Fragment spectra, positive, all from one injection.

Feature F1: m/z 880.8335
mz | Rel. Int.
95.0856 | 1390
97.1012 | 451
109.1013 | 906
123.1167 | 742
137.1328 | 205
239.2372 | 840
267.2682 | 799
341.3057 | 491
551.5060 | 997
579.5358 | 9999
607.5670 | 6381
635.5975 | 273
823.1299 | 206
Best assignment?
Lipid: TG 52:0 (C55H106O6, [M+NH4]+). Sum composition; the individual chains are not resolved. RT = 1758 s.
Assigned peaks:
m/z 95.0856 C7H11+
m/z 97.1012 C7H13+
m/z 109.1013 C8H13+
m/z 123.1167 C9H15+
m/z 239.2372 C16H31O+
m/z 267.2682 C18H35O+
m/z 341.3057 C21H41O3+
m/z 551.5060 C35H67O4+
m/z 579.5358 C37H71O4+
m/z 607.5670 C39H75O4+

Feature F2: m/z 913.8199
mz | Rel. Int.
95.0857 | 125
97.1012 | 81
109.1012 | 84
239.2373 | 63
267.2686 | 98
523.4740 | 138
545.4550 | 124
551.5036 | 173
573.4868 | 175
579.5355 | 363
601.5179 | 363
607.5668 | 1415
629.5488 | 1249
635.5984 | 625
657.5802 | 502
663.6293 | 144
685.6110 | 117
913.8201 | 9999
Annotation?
Likely formula C57H110O6 ([M+Na]+, ion C57H110NaO6+). Confidence 0.98. RT = 1778 s.
Assigned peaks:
m/z 95.0857 C7H11+
m/z 97.1012 C7H13+
m/z 109.1012 C8H13+
m/z 239.2373 C16H31O+
m/z 267.2686 C18H35O+
m/z 523.4740 C33H63O4+
m/z 545.4550 C33H62NaO4+
m/z 573.4868 C35H66NaO4+
m/z 579.5355 C37H71O4+
m/z 601.5179 C37H70NaO4+
m/z 607.5668 C39H75O4+
m/z 629.5488 C39H74NaO4+
m/z 635.5984 C41H79O4+
m/z 657.5802 C41H78NaO4+
m/z 685.6110 C43H82NaO4+
m/z 913.8201 C57H110NaO6+ (precursor)

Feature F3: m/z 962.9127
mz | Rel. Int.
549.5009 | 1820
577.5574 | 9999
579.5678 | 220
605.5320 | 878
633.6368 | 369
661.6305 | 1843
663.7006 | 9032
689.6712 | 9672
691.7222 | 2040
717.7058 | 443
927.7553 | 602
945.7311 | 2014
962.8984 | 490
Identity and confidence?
Ion formula C61H120NO6+; adduct and structure open. Class: Glycerolipids. Confidence 0.91. RT = 1808 s.
Assigned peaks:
m/z 577.5574 C38H73O3+
m/z 663.7006 C45H91O2+

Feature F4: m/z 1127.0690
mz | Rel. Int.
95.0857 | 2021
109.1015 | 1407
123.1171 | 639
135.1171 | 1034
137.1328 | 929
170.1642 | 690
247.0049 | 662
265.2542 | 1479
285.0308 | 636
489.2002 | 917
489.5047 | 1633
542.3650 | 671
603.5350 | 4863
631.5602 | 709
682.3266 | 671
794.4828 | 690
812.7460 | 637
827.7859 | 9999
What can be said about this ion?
Likely formula C73H136O6 ([M+NH4]+, ion C73H140NO6+). Class: Glycerolipids. Confidence 0.93. RT = 1925 s.
Assigned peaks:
m/z 95.0857 C7H11+
m/z 109.1015 C8H13+
m/z 123.1171 C9H15+
m/z 135.1171 C10H15+
m/z 137.1328 C10H17+
m/z 489.5047 C34H65O+
m/z 827.7859 C55H103O4+

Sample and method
Source: Homo sapiens
Mass spectrometer: LTQ Orbitrap Velos
Sample: strain: HEK293T; treatment: viral protein orf9b plasmid; material: cells; time: 48 h
Project: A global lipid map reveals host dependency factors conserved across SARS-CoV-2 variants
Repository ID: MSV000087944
